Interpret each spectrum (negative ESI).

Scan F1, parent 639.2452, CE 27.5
639.247: 42 = precursor | 608.216: 10 | 607.219: 58 = C34H31N4O7- (CH4O lost) |
595.256: 37 = C34H35N4O6- (CO2 lost) | 564.232: 18 | 563.230: 95 = C33H31N4O5- (C2H4O3 lost) |
535.232: 7 | 410.151: 21 = C25H20N3O3- | 398.151: 43 = C24H20N3O3- |
383.126: 13 = C20H19N2O6- | 382.118: 13 = C20H18N2O6-• | 370.156: 14 |
354.124: 7 | 161.024: 18 = C9H5O3- | 152.072: 100 = C8H10NO2- |
139.028: 8 | 134.061: 16 = C8H8NO- | 133.029: 7 = C8H5O2- |
122.061: 76 = C7H8NO- | 107.038: 21 = C6H5NO-• | 61.988: 11 |
59.014: 11 = C2H3O2-
Interpretation: Composition C35H35N4O8-; not identified further. Likely class: Tetrapyrroles and derivatives. Estimated probability 1.00.

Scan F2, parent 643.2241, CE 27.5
643.221: 3 = precursor | 481.171: 9 = C23H29O11- (C6H10O5 lost) | 460.154: 9 |
459.151: 100 = C20H27O12- (C9H12O4 lost) | 265.072: 4 = C13H13O6- | 205.051: 7 = C11H9O4- |
191.056: 9 = C7H11O6- | 183.066: 5 = C9H11O4- | 177.055: 4 |
163.040: 32 = C9H7O3- | 161.061: 5 = C10H9O2- | 161.024: 14 = C9H5O3- |
146.033: 3 | 145.029: 82 = C9H5O2- | 139.040: 5 = C7H7O3- |
119.050: 17 = C8H7O- | 117.035: 17 = C8H5O- | 101.025: 4 |
89.024: 5 = C3H5O3- | 71.014: 6 = C3H3O2- | 65.040: 4 |
59.014: 11 = C2H3O2-
Interpretation: C29H39O16-; most likely C29H40O16 as [M-H]-. No structure assigned. Estimated probability 0.96.

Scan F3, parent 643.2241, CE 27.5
643.221: 3 = precursor | 481.171: 9 = C23H29O11- (C6H10O5 lost) | 460.154: 9 |
459.151: 100 = C20H27O12- (C9H12O4 lost) | 265.072: 4 = C13H13O6- | 205.051: 7 = C11H9O4- |
191.056: 9 = C7H11O6- | 183.066: 5 = C9H11O4- | 177.055: 4 |
163.040: 32 = C9H7O3- | 161.061: 5 = C10H9O2- | 161.024: 14 = C9H5O3- |
146.033: 3 | 145.029: 82 = C9H5O2- | 139.040: 5 = C7H7O3- |
119.050: 17 = C8H7O- | 117.035: 17 = C8H5O- | 101.025: 4 |
89.024: 5 = C3H5O3- | 71.014: 6 = C3H3O2- | 65.040: 4 |
59.014: 11 = C2H3O2-
Interpretation: C29H39O16-; most likely C29H40O16 as [M-H]-. No structure assigned. Estimated probability 0.96.

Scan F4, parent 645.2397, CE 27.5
645.239: 100 = precursor | 347.171: 5 | 163.040: 1 |
153.019: 17 = C7H5O4- | 152.011: 54 = C7H4O4-• | 151.040: 1 |
123.009: 1 | 113.024: 3 = C5H5O3- | 109.030: 28 = C6H5O2- |
108.022: 49 = C6H4O2-• | 101.024: 6 = C4H5O3- | 99.009: 1 |
95.014: 2 | 85.029: 5 = C4H5O2- | 83.014: 2 |
81.035: 1 | 73.029: 3 = C3H5O2- | 71.014: 8 = C3H3O2- |
59.014: 5 = C2H3O2-
Interpretation: Best formula C29H42O16 as [M-H]-; not identified further.

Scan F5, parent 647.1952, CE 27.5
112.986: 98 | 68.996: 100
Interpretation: Unknown.

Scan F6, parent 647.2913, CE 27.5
463.217: 2 | 184.069: 3 | 183.066: 100 |
165.055: 15 | 139.040: 48 = C7H7O3- | 121.066: 13 = C8H9O- |
119.050: 3 | 95.050: 3 | 93.034: 3 |
65.040: 39 = C5H5-
Interpretation: Best formula C33H38F2N8O4 as [M-H]-; not identified further.

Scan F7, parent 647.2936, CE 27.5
604.305: 8 | 603.301: 51 | 562.295: 14 |
561.291: 100 = C27H45O12- (C3H2O3 lost) | 543.279: 8 | 441.249: 13 |
399.237: 9 | 179.056: 6 = C6H11O6- | 161.045: 22 = C6H9O5- |
161.025: 9 = C9H5O3- | 119.035: 12 = C4H7O4- | 113.024: 38 = C5H5O3- |
101.024: 60 = C4H5O3- | 99.009: 7 = C4H3O3- | 95.014: 7 = C5H3O2- |
89.024: 28 = C3H5O3- | 85.030: 32 = C4H5O2- | 83.014: 15 = C4H3O2- |
73.029: 20 = C3H5O2- | 71.014: 67 = C3H3O2- | 61.988: 14 |
59.014: 100 = C2H3O2-
Interpretation: Composition C30H47O15-; not identified further. Estimated probability 0.95.

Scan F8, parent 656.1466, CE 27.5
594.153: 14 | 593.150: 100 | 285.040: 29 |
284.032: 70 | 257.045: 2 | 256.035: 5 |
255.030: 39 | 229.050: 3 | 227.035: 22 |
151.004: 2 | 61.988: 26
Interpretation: Unknown.

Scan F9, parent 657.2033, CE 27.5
657.202: 16 = precursor | 640.197: 3 | 639.193: 24 = C29H35O16- (H2O lost) |
621.183: 17 = C29H33O15- (2 H2O lost) | 519.171: 2 | 501.164: 5 = C22H29O13- (C7H8O4 lost) |
203.036: 4 | 179.035: 13 = C9H7O4- | 177.055: 2 |
161.024: 56 = C9H5O3- | 151.040: 19 = C8H7O3- | 150.032: 9 |
149.025: 4 | 138.028: 3 | 137.024: 100 = C7H5O3- |
135.045: 26 = C8H7O2- | 133.030: 17 = C8H5O2- | 123.045: 8 = C7H7O2- |
109.029: 4 | 101.024: 3 | 71.014: 3 |
59.014: 6 = C2H3O2-
Interpretation: C29H37O17-; most likely C29H38O17 as [M-H]-. No structure assigned. Estimated probability 0.98.

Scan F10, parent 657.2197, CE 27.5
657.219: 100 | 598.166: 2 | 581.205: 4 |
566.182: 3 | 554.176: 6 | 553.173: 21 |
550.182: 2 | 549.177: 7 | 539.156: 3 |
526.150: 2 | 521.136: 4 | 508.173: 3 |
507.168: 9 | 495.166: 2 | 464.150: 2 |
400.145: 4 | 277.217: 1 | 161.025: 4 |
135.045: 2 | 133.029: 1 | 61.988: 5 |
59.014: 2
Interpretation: Unknown.

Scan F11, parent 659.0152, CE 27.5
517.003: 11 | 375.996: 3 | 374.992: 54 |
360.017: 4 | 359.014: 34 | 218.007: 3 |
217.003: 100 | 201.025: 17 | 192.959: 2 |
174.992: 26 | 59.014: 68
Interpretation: Not annotated.

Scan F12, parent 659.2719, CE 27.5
537.206: 10 | 536.203: 61 = C28H30N3O8- (C7H9NO lost) | 505.181: 13 |
504.178: 100 = C27H26N3O7- (C8H13NO2 lost) | 461.191: 6 | 460.188: 38 = C26H26N3O5- (C9H13NO4 lost) |
307.109: 15 = C18H15N2O3- | 295.108: 40 | 267.113: 4 |
253.098: 9 = C15H13N2O2- | 245.129: 4 | 227.118: 5 |
225.103: 5 = C14H13N2O- | 188.072: 16 = C11H10NO2- | 180.066: 7 = C9H10NO3- |
152.072: 45 = C8H10NO2- | 134.061: 9 = C8H8NO- | 122.061: 23 = C7H8NO- |
106.066: 4 | 80.050: 7 = C5H6N- | 61.988: 16 |
59.014: 5 = C2H3O2-
Interpretation: Composition C35H39N4O9-; not identified further. Likely class: Tetrapyrroles and derivatives. Estimated probability 1.00.

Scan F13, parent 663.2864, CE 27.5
620.297: 5 | 619.296: 17 | 578.290: 8 |
577.286: 52 = C27H45O13- (C3H2O3 lost) | 560.281: 10 | 559.275: 73 |
179.056: 11 = C6H11O6- | 161.045: 10 = C6H9O5- | 143.035: 5 = C6H7O4- |
119.050: 3 | 119.035: 17 = C4H7O4- | 113.024: 35 = C5H5O3- |
101.024: 30 = C4H5O3- | 95.014: 6 = C5H3O2- | 89.024: 45 = C3H5O3- |
85.029: 15 = C4H5O2- | 83.014: 5 = C4H3O2- | 73.029: 9 = C3H5O2- |
72.993: 4 | 71.014: 56 = C3H3O2- | 59.014: 100 = C2H3O2- |
58.006: 3
Interpretation: C30H47O16-; most likely C30H48O16 as [M-H]-. No structure assigned. Estimated probability 0.96.

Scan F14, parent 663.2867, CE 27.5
619.295: 10 | 578.287: 8 | 577.286: 53 |
560.279: 8 | 559.276: 49 = C27H43O12- (C3H4O4 lost) | 415.234: 4 = C21H35O8- |
179.056: 20 = C6H11O6- | 161.046: 13 = C6H9O5- | 149.046: 4 = C5H9O5- |
143.035: 8 = C6H7O4- | 125.024: 4 | 119.035: 19 = C4H7O4- |
113.024: 43 = C5H5O3- | 101.024: 39 = C4H5O3- | 95.014: 6 = C5H3O2- |
89.024: 45 = C3H5O3- | 87.009: 5 = C3H3O3- | 85.029: 17 = C4H5O2- |
83.014: 9 = C4H3O2- | 73.029: 27 = C3H5O2- | 71.014: 58 = C3H3O2- |
59.014: 100 = C2H3O2-
Interpretation: C30H47O16-; most likely C30H48O16 as [M-H]-. No structure assigned. Estimated probability 0.96.

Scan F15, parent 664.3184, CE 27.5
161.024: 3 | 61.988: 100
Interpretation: Not annotated.

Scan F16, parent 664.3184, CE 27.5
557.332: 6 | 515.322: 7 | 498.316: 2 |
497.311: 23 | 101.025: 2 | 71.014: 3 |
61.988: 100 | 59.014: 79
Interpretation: Unknown.

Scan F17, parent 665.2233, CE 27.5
665.223: 38 = precursor | 357.135: 2 | 343.118: 14 |
308.085: 2 | 307.082: 31 | 163.040: 10 = C9H7O3- |
151.040: 14 = C8H7O3- | 146.033: 5 | 145.029: 100 = C9H5O2- |
137.024: 2 | 136.016: 14 = C7H4O3-• | 119.050: 13 = C8H7O- |
117.035: 31 = C8H5O-
Interpretation: C35H37O13-; most likely C35H38O13 as [M-H]-. No structure assigned. Estimated probability 1.00.

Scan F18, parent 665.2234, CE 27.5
665.223: 35 = precursor | 357.134: 2 | 343.118: 17 |
327.124: 2 | 308.086: 2 | 307.082: 37 |
163.040: 12 = C9H7O3- | 151.040: 15 = C8H7O3- | 146.033: 4 |
145.029: 100 = C9H5O2- | 136.017: 15 = C7H4O3-• | 119.050: 14 = C8H7O- |
117.035: 34 = C8H5O- | 71.014: 3 | 61.988: 4 |
59.014: 3
Interpretation: C35H37O13-; most likely C35H38O13 as [M-H]-. No structure assigned. Estimated probability 1.00.

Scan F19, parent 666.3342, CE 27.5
560.348: 3 | 559.350: 10 = C29H51O10- (CHNO5 lost) | 517.339: 9 = C27H49O9- (C3H3NO6 lost) |
500.331: 3 | 499.327: 20 = C27H47O8- (C3H5NO7 lost) | 445.165: 3 |
161.025: 2 | 121.030: 3 | 116.929: 3 |
101.024: 5 = C4H5O3- | 85.029: 2 | 73.029: 2 |
71.014: 7 = C3H3O2- | 61.988: 100 | 59.014: 80 = C2H3O2-
Interpretation: Level 4: C30H52NO15-.

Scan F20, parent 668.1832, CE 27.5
358.137: 3 | 357.134: 29 = C20H21O6- | 161.024: 2 |
151.040: 21 = C8H7O3- | 136.017: 12 = C7H4O3-• | 61.988: 100
Interpretation: The ion is best explained as C29H34NO17-.

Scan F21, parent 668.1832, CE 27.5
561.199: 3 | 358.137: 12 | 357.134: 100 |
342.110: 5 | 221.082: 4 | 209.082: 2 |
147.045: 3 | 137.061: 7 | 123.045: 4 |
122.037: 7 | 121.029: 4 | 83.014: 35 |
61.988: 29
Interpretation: Unknown.

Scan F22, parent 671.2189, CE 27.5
671.216: 9 = precursor | 653.206: 7 | 639.192: 11 |
622.186: 5 | 621.182: 29 | 501.159: 5 |
487.144: 3 | 203.035: 4 | 179.035: 14 = C9H7O4- |
177.055: 2 | 162.028: 3 | 161.024: 50 = C9H5O3- |
151.040: 15 = C8H7O3- | 150.032: 9 | 149.024: 3 |
138.028: 4 | 137.024: 100 = C7H5O3- | 135.045: 26 = C8H7O2- |
133.029: 16 = C8H5O2- | 123.045: 9 = C7H7O2- | 109.029: 3 |
59.014: 4 = C2H3O2-
Interpretation: C30H39O17-; most likely C30H40O17 as [M-H]-. No structure assigned. Estimated probability 0.97.

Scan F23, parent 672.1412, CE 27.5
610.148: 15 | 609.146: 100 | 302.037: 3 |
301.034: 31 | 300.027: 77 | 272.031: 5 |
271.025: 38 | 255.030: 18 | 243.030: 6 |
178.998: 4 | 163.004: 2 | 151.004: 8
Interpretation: No confident match or formula.

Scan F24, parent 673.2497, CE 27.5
673.249: 39 = precursor | 656.242: 19 | 655.239: 100 = C28H32FN10O8- (H2O lost) |
644.241: 12 | 643.239: 79 = C27H32FN10O8- (CH2O lost) | 354.106: 7 |
353.103: 63 | 323.092: 39 | 320.068: 9 = C17H10N3O4- |
308.068: 19 = C16H10N3O4- | 305.046: 7 | 294.089: 19 = C16H12N3O3- |
293.045: 10 = C10H6FN6O4- | 279.066: 10 | 277.050: 7 |
267.066: 8 | 265.050: 8 | 217.050: 9 |
174.032: 23 | 71.014: 9 = C3H3O2- | 61.988: 37 |
59.014: 9 = C2H3O2-
Interpretation: Level 4: C28H34FN10O9-.

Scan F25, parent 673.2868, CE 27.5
673.288: 100 = precursor | 642.264: 17 | 641.261: 75 |
609.235: 49 = C34H33N4O7- (C2H8O2 lost) | 565.246: 48 | 550.219: 34 = C29H32N3O8- (C7H9NO lost) |
518.193: 19 = C28H28N3O7- (C8H13NO2 lost) | 504.175: 14 | 460.187: 13 = C23H28N2O8-• |
400.166: 17 = C24H22N3O3- | 358.155: 12 = C19H22N2O5-• | 295.108: 24 |
293.093: 18 = C17H13N2O3- | 285.124: 24 | 253.097: 14 = C12H15NO5-• |
239.119: 19 = C15H15N2O- | 227.129: 19 = C12H19O4- | 213.102: 12 = C10H15NO4-• |
209.118: 38 = C12H17O3- | 152.072: 95 = C8H10NO2- | 134.061: 17 = C8H8NO- |
122.061: 71 = C7H8NO-
Interpretation: Composition C36H41N4O9-; not identified further. Likely class: Tetrapyrroles and derivatives. Estimated probability 1.00.

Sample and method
Species named by the depositors: Forsythia viridissima
Acquired on: Q Exactive
Data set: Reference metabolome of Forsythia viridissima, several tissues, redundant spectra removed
